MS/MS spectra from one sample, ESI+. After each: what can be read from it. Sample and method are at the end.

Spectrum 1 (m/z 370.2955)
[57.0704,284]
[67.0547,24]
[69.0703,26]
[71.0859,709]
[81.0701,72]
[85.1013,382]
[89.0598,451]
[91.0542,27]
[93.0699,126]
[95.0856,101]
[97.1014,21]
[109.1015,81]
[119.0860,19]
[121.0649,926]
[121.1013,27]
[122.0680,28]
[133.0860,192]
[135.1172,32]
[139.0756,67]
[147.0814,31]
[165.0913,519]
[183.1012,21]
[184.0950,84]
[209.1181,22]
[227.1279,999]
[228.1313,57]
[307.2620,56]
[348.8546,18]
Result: Ion C21H40NO4+, likely [M+NH4]+ of C21H36O4; structure open. Class: Phenol ethers. Confidence 0.96. Observed at 4.8 min.
Peak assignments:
m/z 57.0704 C4H9+
m/z 71.0859 C5H11+
m/z 81.0701 C6H9+
m/z 85.1013 C6H13+
m/z 93.0699 C7H9+
m/z 95.0856 C7H11+
m/z 109.1015 C8H13+
m/z 121.0649 C8H9O+
m/z 139.0756 C8H11O2+
m/z 165.0913 C10H13O2+
m/z 227.1279 C12H19O4+
m/z 307.2620 C20H35O2+ loss of CH5NO2
Possible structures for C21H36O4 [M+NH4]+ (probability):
CCCCCCC(C)(C)c1ccc(OCCOCCOCCO)cc1 (0.30)
none of these (0.70)

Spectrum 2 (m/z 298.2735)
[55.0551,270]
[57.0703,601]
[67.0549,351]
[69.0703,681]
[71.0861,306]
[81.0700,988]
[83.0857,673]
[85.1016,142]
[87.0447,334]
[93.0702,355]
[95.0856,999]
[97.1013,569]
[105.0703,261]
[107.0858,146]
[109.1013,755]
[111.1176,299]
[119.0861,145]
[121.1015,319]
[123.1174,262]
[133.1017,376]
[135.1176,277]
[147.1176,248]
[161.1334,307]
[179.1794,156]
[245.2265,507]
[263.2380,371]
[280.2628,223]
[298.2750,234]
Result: Ion formula C18H36NO2+; adduct and structure open. Confidence 1.00. Observed at 4.6 min.
Peak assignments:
m/z 55.0551 C4H7+
m/z 57.0703 C4H9+
m/z 67.0549 C5H7+
m/z 69.0703 C5H9+
m/z 71.0861 C5H11+
m/z 81.0700 C6H9+
m/z 83.0857 C6H11+
m/z 85.1016 C6H13+
m/z 87.0447 C4H7O2+
m/z 93.0702 C7H9+
m/z 95.0856 C7H11+
m/z 97.1013 C7H13+
m/z 105.0703 C8H9+
m/z 107.0858 C8H11+
m/z 109.1013 C8H13+
m/z 111.1176 C8H15+
m/z 119.0861 C9H11+
m/z 121.1015 C9H13+
m/z 123.1174 C9H15+
m/z 133.1017 C10H13+
m/z 135.1176 C10H15+
m/z 147.1176 C11H15+
m/z 161.1334 C12H17+
m/z 179.1794 C13H23+
m/z 245.2265 C18H29+ loss of 2 H2O + NH3
m/z 263.2380 C18H31O+ loss of H2O + NH3
m/z 280.2628 C18H34NO+ loss of H2O
m/z 298.2750 C18H36NO2+ precursor

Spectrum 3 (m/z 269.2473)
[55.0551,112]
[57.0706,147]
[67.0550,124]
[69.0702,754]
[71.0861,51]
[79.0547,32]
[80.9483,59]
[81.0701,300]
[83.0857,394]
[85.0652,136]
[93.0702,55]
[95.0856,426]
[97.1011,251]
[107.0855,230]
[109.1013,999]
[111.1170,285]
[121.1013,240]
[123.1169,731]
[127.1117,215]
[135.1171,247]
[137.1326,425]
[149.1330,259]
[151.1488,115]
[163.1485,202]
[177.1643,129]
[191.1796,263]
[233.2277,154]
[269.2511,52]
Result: Ion C17H33O2+, likely [M+H]+ of C17H32O2; structure open. Confidence 0.86. Observed at 4.6 min.
Peak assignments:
m/z 55.0551 C4H7+
m/z 57.0706 C4H9+
m/z 67.0550 C5H7+
m/z 69.0702 C5H9+
m/z 71.0861 C5H11+
m/z 81.0701 C6H9+
m/z 83.0857 C6H11+
m/z 85.0652 C5H9O+
m/z 93.0702 C7H9+
m/z 95.0856 C7H11+
m/z 97.1011 C7H13+
m/z 107.0855 C8H11+
m/z 109.1013 C8H13+
m/z 111.1170 C8H15+
m/z 121.1013 C9H13+
m/z 123.1169 C9H15+
m/z 127.1117 C8H15O+
m/z 135.1171 C10H15+
m/z 137.1326 C10H17+
m/z 151.1488 C11H19+
m/z 191.1796 C14H23+ loss of C3H10O2
m/z 233.2277 C17H29+ loss of 2 H2O
Possible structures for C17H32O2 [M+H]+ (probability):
CC(O)CC1C(C)(O)CCC2C(C)(C)CCCC21C (0.16)
none of these (0.84)

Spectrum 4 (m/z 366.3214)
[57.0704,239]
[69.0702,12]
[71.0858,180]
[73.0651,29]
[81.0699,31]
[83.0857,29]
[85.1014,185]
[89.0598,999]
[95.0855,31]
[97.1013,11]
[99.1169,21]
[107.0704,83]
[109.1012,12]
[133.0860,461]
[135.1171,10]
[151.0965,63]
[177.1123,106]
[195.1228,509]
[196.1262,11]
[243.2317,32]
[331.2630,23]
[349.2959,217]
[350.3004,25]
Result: Ion C19H44NO5+, likely [M+NH4]+ of C19H40O5; structure open. Class: Organooxygen compounds. Confidence 1.00. Observed at 4.7 min.
Peak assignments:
m/z 57.0704 C4H9+
m/z 71.0858 C5H11+
m/z 85.1014 C6H13+
m/z 107.0704 C4H11O3+
m/z 151.0965 C6H15O4+
m/z 195.1228 C8H19O5+
m/z 349.2959 C19H41O5+ loss of NH3
Possible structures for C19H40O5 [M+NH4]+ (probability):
2-[2-[2-(2-undecoxyethoxy)ethoxy]ethoxy]ethanol, CCCCCCCCCCCOCCOCCOCCOCCO (0.50)
2-[2-[2-[2-(9-methyldecoxy)ethoxy]ethoxy]ethoxy]ethanol, CC(C)CCCCCCCCOCCOCCOCCOCCO (0.04)
none of these (0.46)

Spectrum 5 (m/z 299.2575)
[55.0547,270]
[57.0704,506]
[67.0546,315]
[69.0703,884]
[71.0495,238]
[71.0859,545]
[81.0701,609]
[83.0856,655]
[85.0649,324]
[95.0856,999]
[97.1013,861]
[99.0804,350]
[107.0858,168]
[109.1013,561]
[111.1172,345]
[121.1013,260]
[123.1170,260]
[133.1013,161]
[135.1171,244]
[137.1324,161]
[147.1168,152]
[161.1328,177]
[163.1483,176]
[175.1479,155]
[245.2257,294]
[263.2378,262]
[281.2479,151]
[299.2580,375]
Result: Ion formula C18H35O3+; adduct and structure open. Confidence 1.00. Observed at 4.8 min.
Peak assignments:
m/z 55.0547 C4H7+
m/z 57.0704 C4H9+
m/z 67.0546 C5H7+
m/z 69.0703 C5H9+
m/z 71.0495 C4H7O+
m/z 71.0859 C5H11+
m/z 81.0701 C6H9+
m/z 83.0856 C6H11+
m/z 85.0649 C5H9O+
m/z 95.0856 C7H11+
m/z 97.1013 C7H13+
m/z 99.0804 C6H11O+
m/z 107.0858 C8H11+
m/z 109.1013 C8H13+
m/z 111.1172 C8H15+
m/z 121.1013 C9H13+
m/z 123.1170 C9H15+
m/z 133.1013 C10H13+
m/z 135.1171 C10H15+
m/z 137.1324 C10H17+
m/z 147.1168 C11H15+
m/z 161.1328 C12H17+
m/z 163.1483 C12H19+
m/z 245.2257 C18H29+ loss of 3 H2O
m/z 263.2378 C18H31O+ loss of 2 H2O
m/z 281.2479 C18H33O2+ loss of H2O
m/z 299.2580 C18H35O3+ precursor

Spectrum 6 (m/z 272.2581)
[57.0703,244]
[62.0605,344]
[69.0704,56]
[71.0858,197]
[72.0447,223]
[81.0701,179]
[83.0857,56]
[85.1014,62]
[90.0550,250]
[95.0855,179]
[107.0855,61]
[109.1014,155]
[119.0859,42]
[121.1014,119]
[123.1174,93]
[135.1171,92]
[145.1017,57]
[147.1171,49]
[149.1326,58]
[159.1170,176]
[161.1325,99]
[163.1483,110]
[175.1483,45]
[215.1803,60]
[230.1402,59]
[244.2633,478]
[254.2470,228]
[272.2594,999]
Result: N-acylethanolamine; NAE 14:0; C16H33NO2; [M+H]+. Observed at 4.6 min.
Peak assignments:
m/z 57.0703 C4H9+
m/z 62.0605 C2H8NO+
m/z 69.0704 C5H9+
m/z 71.0858 C5H11+
m/z 72.0447 C3H6NO+
m/z 81.0701 C6H9+
m/z 83.0857 C6H11+
m/z 85.1014 C6H13+
m/z 90.0550 C3H8NO2+
m/z 95.0855 C7H11+
m/z 107.0855 C8H11+
m/z 109.1014 C8H13+
m/z 119.0859 C9H11+
m/z 121.1014 C9H13+
m/z 123.1174 C9H15+
m/z 135.1171 C10H15+
m/z 147.1171 C11H15+
m/z 149.1326 C11H17+
m/z 244.2633 C15H34NO+ loss of CO
m/z 254.2470 C16H32NO+ loss of H2O
m/z 272.2594 C16H34NO2+ precursor

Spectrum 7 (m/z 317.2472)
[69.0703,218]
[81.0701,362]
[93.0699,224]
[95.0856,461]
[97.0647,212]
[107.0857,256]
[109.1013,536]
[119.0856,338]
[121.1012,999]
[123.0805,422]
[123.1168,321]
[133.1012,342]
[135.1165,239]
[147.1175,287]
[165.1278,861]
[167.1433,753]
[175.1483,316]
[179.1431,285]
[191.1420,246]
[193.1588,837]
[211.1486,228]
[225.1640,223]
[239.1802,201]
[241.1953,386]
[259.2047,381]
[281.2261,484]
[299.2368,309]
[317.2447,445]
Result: Ion formula C21H33O2+; adduct and structure open. Confidence 1.00. Observed at 4.7 min.
Peak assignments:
m/z 69.0703 C5H9+
m/z 81.0701 C6H9+
m/z 93.0699 C7H9+
m/z 95.0856 C7H11+
m/z 97.0647 C6H9O+
m/z 107.0857 C8H11+
m/z 109.1013 C8H13+
m/z 119.0856 C9H11+
m/z 121.1012 C9H13+
m/z 123.0805 C8H11O+
m/z 123.1168 C9H15+
m/z 133.1012 C10H13+
m/z 135.1165 C10H15+
m/z 147.1175 C11H15+
m/z 165.1278 C11H17O+
m/z 167.1433 C11H19O+
m/z 175.1483 C13H19+
m/z 179.1431 C12H19O+
m/z 193.1588 C13H21O+
m/z 239.1802 C18H23+ loss of C3H10O2
m/z 241.1953 C18H25+ loss of C3H8O2
m/z 259.2047 C18H27O+ loss of C3H6O
m/z 281.2261 C21H29+ loss of 2 H2O
m/z 299.2368 C21H31O+ loss of H2O
m/z 317.2447 C21H33O2+ precursor

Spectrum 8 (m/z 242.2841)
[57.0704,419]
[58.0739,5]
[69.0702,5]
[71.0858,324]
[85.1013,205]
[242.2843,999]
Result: Ion formula C16H36N+; adduct and structure open. Class: Organonitrogen compounds. Confidence 1.00. Observed at 4.6 min.
Peak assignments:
m/z 57.0704 C4H9+
m/z 71.0858 C5H11+
m/z 85.1013 C6H13+
m/z 242.2843 C16H36N+ precursor

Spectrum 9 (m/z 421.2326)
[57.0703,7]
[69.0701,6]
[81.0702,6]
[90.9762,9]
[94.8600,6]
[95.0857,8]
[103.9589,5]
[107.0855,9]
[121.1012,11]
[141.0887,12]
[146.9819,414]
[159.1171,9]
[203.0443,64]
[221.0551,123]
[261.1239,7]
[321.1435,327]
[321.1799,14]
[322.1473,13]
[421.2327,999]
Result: Ion C18H39NaO7P+, likely [M+Na]+ of C18H39O7P; structure open. Class: Organic phosphoric acids and derivatives. Confidence 1.00. Observed at 4.5 min.
Peak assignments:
m/z 146.9819 C2H5NaO4P+
m/z 203.0443 C6H13NaO4P+
m/z 221.0551 C6H15NaO5P+
m/z 321.1435 C12H27NaO6P+
m/z 421.2327 C18H39NaO7P+ precursor
Possible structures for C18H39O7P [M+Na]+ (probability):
Tri(butoxyethyl)phosphate, CCCCOCCOP(=O)(OCCOCCCC)OCCOCCCC (0.17)
none of these (0.83)

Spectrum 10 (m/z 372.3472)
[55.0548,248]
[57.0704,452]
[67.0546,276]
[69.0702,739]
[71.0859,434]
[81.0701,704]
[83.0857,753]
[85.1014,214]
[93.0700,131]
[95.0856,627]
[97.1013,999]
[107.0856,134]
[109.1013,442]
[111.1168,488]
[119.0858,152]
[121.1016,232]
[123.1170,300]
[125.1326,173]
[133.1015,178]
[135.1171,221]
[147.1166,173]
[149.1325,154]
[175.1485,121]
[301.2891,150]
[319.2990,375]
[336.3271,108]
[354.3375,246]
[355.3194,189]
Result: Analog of FA 22:1 amide; mass difference +34.0055, +H2O2. Likely C22H45NO3, observed as [M+H]+. Treat the relationship as a lead only. Observed at 4.6 min.
Peak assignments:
m/z 55.0548 C4H7+
m/z 57.0704 C4H9+
m/z 67.0546 C5H7+
m/z 69.0702 C5H9+
m/z 71.0859 C5H11+
m/z 81.0701 C6H9+
m/z 83.0857 C6H11+
m/z 85.1014 C6H13+
m/z 93.0700 C7H9+
m/z 95.0856 C7H11+
m/z 97.1013 C7H13+
m/z 107.0856 C8H11+
m/z 109.1013 C8H13+
m/z 111.1168 C8H15+
m/z 121.1016 C9H13+
m/z 123.1170 C9H15+
m/z 125.1326 C9H17+
m/z 135.1171 C10H15+
m/z 149.1325 C11H17+
m/z 355.3194 C22H43O3+ loss of NH3

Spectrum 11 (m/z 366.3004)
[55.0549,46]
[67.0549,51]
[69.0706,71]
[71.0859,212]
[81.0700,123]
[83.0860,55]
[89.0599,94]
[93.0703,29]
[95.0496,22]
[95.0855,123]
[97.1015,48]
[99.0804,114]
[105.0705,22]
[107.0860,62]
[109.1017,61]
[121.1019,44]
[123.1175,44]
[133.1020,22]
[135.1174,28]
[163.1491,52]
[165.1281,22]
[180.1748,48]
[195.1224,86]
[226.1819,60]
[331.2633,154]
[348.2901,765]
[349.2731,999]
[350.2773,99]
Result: Ion formula C22H40NO3+; adduct and structure open. Confidence 0.99. Observed at 4.6 min.
Peak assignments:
m/z 55.0549 C4H7+
m/z 67.0549 C5H7+
m/z 69.0706 C5H9+
m/z 71.0859 C5H11+
m/z 81.0700 C6H9+
m/z 83.0860 C6H11+
m/z 95.0855 C7H11+
m/z 97.1015 C7H13+
m/z 99.0804 C6H11O+
m/z 107.0860 C8H11+
m/z 109.1017 C8H13+
m/z 121.1019 C9H13+
m/z 123.1175 C9H15+
m/z 163.1491 C12H19+
m/z 180.1748 C12H22N+
m/z 331.2633 C22H35O2+ loss of H2O + NH3
m/z 348.2901 C22H38NO2+ loss of H2O
m/z 349.2731 C22H37O3+ loss of NH3

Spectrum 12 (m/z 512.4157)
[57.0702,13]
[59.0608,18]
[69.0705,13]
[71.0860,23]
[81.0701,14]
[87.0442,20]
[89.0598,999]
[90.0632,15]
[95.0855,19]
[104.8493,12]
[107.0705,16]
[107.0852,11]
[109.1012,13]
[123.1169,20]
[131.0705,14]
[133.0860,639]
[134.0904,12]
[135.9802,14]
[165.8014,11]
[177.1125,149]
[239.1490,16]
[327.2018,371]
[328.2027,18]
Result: Ion C26H58NO8+, likely [M+NH4]+ of C26H54O8; structure open. Class: Organooxygen compounds. Confidence 0.96. Observed at 4.8 min.
Peak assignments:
m/z 89.0598 C4H9O2+
m/z 133.0860 C6H13O3+
m/z 177.1125 C8H17O4+
m/z 327.2018 C14H31O8+
Possible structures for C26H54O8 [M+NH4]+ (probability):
Dodecylheptaglycol, CCCCCCCCCCCCOCCOCCOCCOCCOCCOCCOCCO (0.30)
CCCCCCCCCCC(C)OCCOCCOCCOCCOCCOCCOCCO (in silico) (0.05)
none of these (0.65)

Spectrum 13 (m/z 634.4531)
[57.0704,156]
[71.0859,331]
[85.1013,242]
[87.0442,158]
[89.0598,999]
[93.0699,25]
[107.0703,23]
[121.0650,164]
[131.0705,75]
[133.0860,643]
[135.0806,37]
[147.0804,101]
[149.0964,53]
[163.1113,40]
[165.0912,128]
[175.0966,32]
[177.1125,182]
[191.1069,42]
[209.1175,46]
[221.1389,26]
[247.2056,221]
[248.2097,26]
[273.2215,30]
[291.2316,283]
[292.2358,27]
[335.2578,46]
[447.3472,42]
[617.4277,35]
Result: [M+NH4]+ of Nonoxynol-9 (C33H60O10); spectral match. CCCCCCCCCc1ccc(OCCOCCOCCOCCOCCOCCOCCOCCOCCO)cc1. Compound class: Benzenoids / Phenol ethers. Observed at 4.7 min.
Peak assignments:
m/z 57.0704 C4H9+ from *CCCC
m/z 71.0859 C5H11+ from *CCCCC
m/z 85.1013 C6H13+ from *CCCCCC
m/z 87.0442 C4H7O2+
m/z 89.0598 C4H9O2+ from *CCOCCO
m/z 93.0699 C7H9+
m/z 107.0703 C4H11O3+ from *OCCOCCO
m/z 121.0650 C8H9O+
m/z 131.0705 C6H11O3+
m/z 133.0860 C6H13O3+ from *CCOCCOCCO
m/z 135.0806 C9H11O+
m/z 147.0804 C10H11O+
m/z 149.0964 C10H13O+
m/z 163.1113 C11H15O+
m/z 165.0912 C10H13O2+
m/z 175.0966 C8H15O4+
m/z 177.1125 C8H17O4+ from *CCOCCOCCOCCO
m/z 191.1069 C12H15O2+
m/z 209.1175 C12H17O3+
m/z 221.1389 C10H21O5+ from *CCOCCOCCOCCOCCO
m/z 247.2056 C17H27O+ from *CCOc1ccc(CCCCCCCCC)cc1
m/z 273.2215 C19H29O+
m/z 291.2316 C19H31O2+ from *CCOCCOc1ccc(CCCCCCCCC)cc1
m/z 335.2578 C21H35O3+ from *CCOCCOCCOc1ccc(CCCCCCCCC)cc1
m/z 617.4277 C33H61O10+ loss of NH3

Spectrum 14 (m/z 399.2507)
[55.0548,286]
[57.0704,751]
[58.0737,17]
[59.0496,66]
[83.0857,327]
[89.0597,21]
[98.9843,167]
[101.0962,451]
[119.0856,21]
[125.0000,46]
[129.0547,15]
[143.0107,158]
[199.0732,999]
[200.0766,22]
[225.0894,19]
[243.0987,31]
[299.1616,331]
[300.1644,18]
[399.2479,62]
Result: C18H39O7P, seen as [M+H]+; assigned to Tri(butoxyethyl)phosphate, CCCCOCCOP(=O)(OCCOCCCC)OCCOCCCC. Confidence 0.97. Observed at 4.5 min.
Peak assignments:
m/z 55.0548 C4H7+
m/z 57.0704 C4H9+ from *CCCC
m/z 59.0496 C3H7O+
m/z 83.0857 C6H11+
m/z 98.9843 H4O4P+
m/z 101.0962 C6H13O+ from *CCOCCCC
m/z 125.0000 C2H6O4P+
m/z 143.0107 C2H8O5P+
m/z 199.0732 C6H16O5P+
m/z 299.1616 C12H28O6P+ from *OP(=O)(OCCOCCCC)OCCOCCCC
m/z 399.2479 C18H40O7P+ precursor
Possible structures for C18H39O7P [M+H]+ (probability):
Tri(butoxyethyl)phosphate, CCCCOCCOP(=O)(OCCOCCCC)OCCOCCCC (0.97)
none of these (0.03)

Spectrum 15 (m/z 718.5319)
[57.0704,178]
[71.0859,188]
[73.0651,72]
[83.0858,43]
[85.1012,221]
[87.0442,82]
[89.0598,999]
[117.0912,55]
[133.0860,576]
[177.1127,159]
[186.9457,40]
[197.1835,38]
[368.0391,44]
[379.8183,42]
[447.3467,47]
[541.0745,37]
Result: Ion C35H76NO13+, likely [M+NH4]+ of C35H72O13; structure open. Class: Organooxygen compounds. Confidence 0.98. Observed at 4.6 min.
Peak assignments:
m/z 57.0704 C4H9+
m/z 71.0859 C5H11+
m/z 73.0651 C4H9O+
m/z 83.0858 C6H11+
m/z 85.1012 C6H13+
m/z 87.0442 C4H7O2+
m/z 89.0598 C4H9O2+
m/z 117.0912 C6H13O2+
m/z 133.0860 C6H13O3+
m/z 177.1127 C8H17O4+
Possible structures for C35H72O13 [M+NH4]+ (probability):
CCCCCCCCCCCOCCOCCOCCOCCOCCOCCOCCOCCOCCOCCOCCOCCO (0.48)
none of these (0.52)

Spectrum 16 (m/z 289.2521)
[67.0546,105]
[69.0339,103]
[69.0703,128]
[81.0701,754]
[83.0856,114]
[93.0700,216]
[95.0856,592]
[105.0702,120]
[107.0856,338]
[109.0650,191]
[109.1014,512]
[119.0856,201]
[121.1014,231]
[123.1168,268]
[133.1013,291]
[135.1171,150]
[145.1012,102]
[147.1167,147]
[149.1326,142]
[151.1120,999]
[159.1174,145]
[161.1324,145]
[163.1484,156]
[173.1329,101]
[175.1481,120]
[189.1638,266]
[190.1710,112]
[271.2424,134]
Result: Ion formula C20H33O+; adduct and structure open. Confidence 1.00. Observed at 4.5 min.
Peak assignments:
m/z 67.0546 C5H7+
m/z 69.0339 C4H5O+
m/z 69.0703 C5H9+
m/z 81.0701 C6H9+
m/z 83.0856 C6H11+
m/z 93.0700 C7H9+
m/z 95.0856 C7H11+
m/z 105.0702 C8H9+
m/z 107.0856 C8H11+
m/z 109.0650 C7H9O+
m/z 109.1014 C8H13+
m/z 119.0856 C9H11+
m/z 121.1014 C9H13+
m/z 123.1168 C9H15+
m/z 133.1013 C10H13+
m/z 135.1171 C10H15+
m/z 145.1012 C11H13+
m/z 147.1167 C11H15+
m/z 149.1326 C11H17+
m/z 151.1120 C10H15O+
m/z 159.1174 C12H15+
m/z 161.1324 C12H17+
m/z 163.1484 C12H19+
m/z 173.1329 C13H17+
m/z 175.1481 C13H19+
m/z 189.1638 C14H21+
m/z 190.1710 C14H22+•
m/z 271.2424 C20H31+ loss of H2O

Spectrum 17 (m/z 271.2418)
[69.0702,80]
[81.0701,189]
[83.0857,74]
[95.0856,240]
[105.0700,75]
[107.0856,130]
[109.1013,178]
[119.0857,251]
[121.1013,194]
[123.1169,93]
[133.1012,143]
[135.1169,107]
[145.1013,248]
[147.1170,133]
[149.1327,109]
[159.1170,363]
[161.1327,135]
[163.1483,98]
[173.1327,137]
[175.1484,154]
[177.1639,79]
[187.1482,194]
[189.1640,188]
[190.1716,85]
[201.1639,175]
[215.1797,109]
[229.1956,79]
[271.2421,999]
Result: Ion formula C20H31+; adduct and structure open. Confidence 1.00. Observed at 4.4 min.
Peak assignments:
m/z 69.0702 C5H9+
m/z 81.0701 C6H9+
m/z 83.0857 C6H11+
m/z 95.0856 C7H11+
m/z 105.0700 C8H9+
m/z 107.0856 C8H11+
m/z 109.1013 C8H13+
m/z 119.0857 C9H11+
m/z 121.1013 C9H13+
m/z 123.1169 C9H15+
m/z 133.1012 C10H13+
m/z 135.1169 C10H15+
m/z 145.1013 C11H13+
m/z 147.1170 C11H15+
m/z 149.1327 C11H17+
m/z 159.1170 C12H15+
m/z 161.1327 C12H17+
m/z 163.1483 C12H19+
m/z 173.1327 C13H17+ loss of C7H14
m/z 175.1484 C13H19+ loss of C7H12
m/z 177.1639 C13H21+ loss of C7H10
m/z 187.1482 C14H19+ loss of C6H12
m/z 189.1640 C14H21+ loss of C6H10
m/z 190.1716 C14H22+•
m/z 201.1639 C15H21+ loss of C5H10
m/z 215.1797 C16H23+ loss of C4H8
m/z 229.1956 C17H25+ loss of C3H6
m/z 271.2421 C20H31+ precursor

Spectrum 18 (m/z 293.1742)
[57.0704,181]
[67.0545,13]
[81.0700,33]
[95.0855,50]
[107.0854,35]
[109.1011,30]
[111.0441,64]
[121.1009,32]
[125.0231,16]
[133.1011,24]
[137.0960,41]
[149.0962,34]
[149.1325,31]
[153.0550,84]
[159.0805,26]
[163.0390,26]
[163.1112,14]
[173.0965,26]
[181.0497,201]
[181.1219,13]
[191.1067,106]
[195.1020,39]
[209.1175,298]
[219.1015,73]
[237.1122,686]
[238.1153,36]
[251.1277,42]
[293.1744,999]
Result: Ion formula C17H25O4+; adduct and structure open. Confidence 0.99. Observed at 4.5 min.
Peak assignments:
m/z 57.0704 C4H9+
m/z 81.0700 C6H9+
m/z 95.0855 C7H11+
m/z 107.0854 C8H11+
m/z 109.1011 C8H13+
m/z 111.0441 C6H7O2+
m/z 121.1009 C9H13+
m/z 137.0960 C9H13O+
m/z 149.0962 C10H13O+
m/z 149.1325 C11H17+
m/z 153.0550 C8H9O3+
m/z 181.0497 C9H9O4+
m/z 191.1067 C12H15O2+
m/z 195.1020 C11H15O3+ loss of C6H10O
m/z 209.1175 C12H17O3+ loss of C5H8O
m/z 219.1015 C13H15O3+ loss of C4H10O
m/z 237.1122 C13H17O4+ loss of C4H8
m/z 251.1277 C14H19O4+ loss of C3H6
m/z 293.1744 C17H25O4+ precursor

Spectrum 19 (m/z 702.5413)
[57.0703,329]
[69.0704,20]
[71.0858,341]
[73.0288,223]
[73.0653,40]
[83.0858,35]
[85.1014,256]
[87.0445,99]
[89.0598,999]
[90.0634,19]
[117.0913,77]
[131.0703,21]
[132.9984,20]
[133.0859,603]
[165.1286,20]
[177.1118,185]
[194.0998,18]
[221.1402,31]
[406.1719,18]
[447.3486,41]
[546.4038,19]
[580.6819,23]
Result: Ion C35H76NO12+, likely [M+NH4]+ of C35H72O12; structure open. Class: Organooxygen compounds. Confidence 0.95. Observed at 4.9 min.
Peak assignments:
m/z 57.0703 C4H9+
m/z 71.0858 C5H11+
m/z 73.0288 C3H5O2+
m/z 85.1014 C6H13+
m/z 87.0445 C4H7O2+
m/z 89.0598 C4H9O2+
m/z 117.0913 C6H13O2+
m/z 133.0859 C6H13O3+
m/z 177.1118 C8H17O4+
Possible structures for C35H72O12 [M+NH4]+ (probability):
CCCCCCCCCCCCCOCCOCCOCCOCCOCCOCCOCCOCCOCCOCCOCCO (0.30)
CC(C)CCCCCCCCCCOCCOCCOCCOCCOCCOCCOCCOCCOCCOCCOCCO (0.08)
none of these (0.62)

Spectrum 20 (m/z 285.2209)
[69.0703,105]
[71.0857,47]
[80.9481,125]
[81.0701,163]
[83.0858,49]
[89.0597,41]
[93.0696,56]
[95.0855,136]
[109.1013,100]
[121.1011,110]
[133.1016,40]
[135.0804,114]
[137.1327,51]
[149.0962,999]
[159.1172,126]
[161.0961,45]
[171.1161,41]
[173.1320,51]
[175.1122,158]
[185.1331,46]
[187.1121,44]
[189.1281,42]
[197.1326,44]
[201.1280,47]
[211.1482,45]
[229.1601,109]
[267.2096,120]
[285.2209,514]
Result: Ion formula C20H29O+; adduct and structure open. Confidence 1.00. Observed at 4.8 min.
Peak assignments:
m/z 69.0703 C5H9+
m/z 71.0857 C5H11+
m/z 81.0701 C6H9+
m/z 83.0858 C6H11+
m/z 93.0696 C7H9+
m/z 95.0855 C7H11+
m/z 109.1013 C8H13+
m/z 121.1011 C9H13+
m/z 133.1016 C10H13+
m/z 135.0804 C9H11O+
m/z 137.1327 C10H17+
m/z 149.0962 C10H13O+
m/z 159.1172 C12H15+
m/z 161.0961 C11H13O+
m/z 171.1161 C13H15+
m/z 173.1320 C13H17+
m/z 175.1122 C12H15O+
m/z 185.1331 C14H17+
m/z 187.1121 C13H15O+ loss of C7H14
m/z 189.1281 C13H17O+ loss of C7H12
m/z 197.1326 C15H17+ loss of C5H12O
m/z 201.1280 C14H17O+ loss of C6H12
m/z 211.1482 C16H19+ loss of C4H10O
m/z 267.2096 C20H27+ loss of H2O
m/z 285.2209 C20H29O+ precursor

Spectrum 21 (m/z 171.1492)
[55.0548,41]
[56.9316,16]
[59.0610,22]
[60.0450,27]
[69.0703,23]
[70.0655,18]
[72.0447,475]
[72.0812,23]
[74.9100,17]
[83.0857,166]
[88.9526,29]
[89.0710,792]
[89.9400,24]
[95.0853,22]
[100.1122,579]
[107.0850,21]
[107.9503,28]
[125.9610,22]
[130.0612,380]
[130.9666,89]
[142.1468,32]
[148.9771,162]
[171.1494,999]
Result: Ion C9H19N2O+, likely [M+H]+ of C9H18N2O; structure open. Confidence 0.92. Observed at 4.5 min.
Peak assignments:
m/z 55.0548 C4H7+
m/z 72.0447 C3H6NO+ loss of C6H13N
m/z 83.0857 C6H11+ loss of C3H8N2O
m/z 89.0710 C3H9N2O+ loss of C6H10
m/z 100.1122 C6H14N+ loss of C3H5NO
m/z 171.1494 C9H19N2O+ precursor

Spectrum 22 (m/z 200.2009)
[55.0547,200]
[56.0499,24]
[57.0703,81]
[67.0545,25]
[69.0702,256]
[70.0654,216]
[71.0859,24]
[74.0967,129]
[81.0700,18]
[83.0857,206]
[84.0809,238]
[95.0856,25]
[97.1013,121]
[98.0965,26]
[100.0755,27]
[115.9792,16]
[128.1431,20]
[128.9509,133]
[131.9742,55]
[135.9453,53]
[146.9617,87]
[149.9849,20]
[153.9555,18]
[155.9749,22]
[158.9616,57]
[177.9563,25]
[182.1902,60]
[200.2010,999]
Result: Ion C12H26NO+, likely [M+H]+ of C12H25NO; structure open. Confidence 0.91. Observed at 4.9 min.
Peak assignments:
m/z 55.0547 C4H7+
m/z 56.0499 C3H6N+
m/z 57.0703 C4H9+
m/z 67.0545 C5H7+
m/z 69.0702 C5H9+
m/z 70.0654 C4H8N+
m/z 71.0859 C5H11+
m/z 74.0967 C4H12N+
m/z 81.0700 C6H9+
m/z 83.0857 C6H11+
m/z 84.0809 C5H10N+
m/z 95.0856 C7H11+
m/z 97.1013 C7H13+
m/z 98.0965 C6H12N+
m/z 100.0755 C5H10NO+
m/z 128.1431 C8H18N+ loss of C4H8O
m/z 182.1902 C12H24N+ loss of H2O
m/z 200.2010 C12H26NO+ precursor

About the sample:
Source given for the study: environmental samples
Instrument: Q Exactive
Study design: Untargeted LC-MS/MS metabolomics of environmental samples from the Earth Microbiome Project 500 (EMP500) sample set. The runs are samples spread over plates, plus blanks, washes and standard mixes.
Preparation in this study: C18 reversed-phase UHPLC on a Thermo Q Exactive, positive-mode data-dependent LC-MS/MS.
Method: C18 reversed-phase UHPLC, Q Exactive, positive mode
Study: EMP 500 Metabolomics
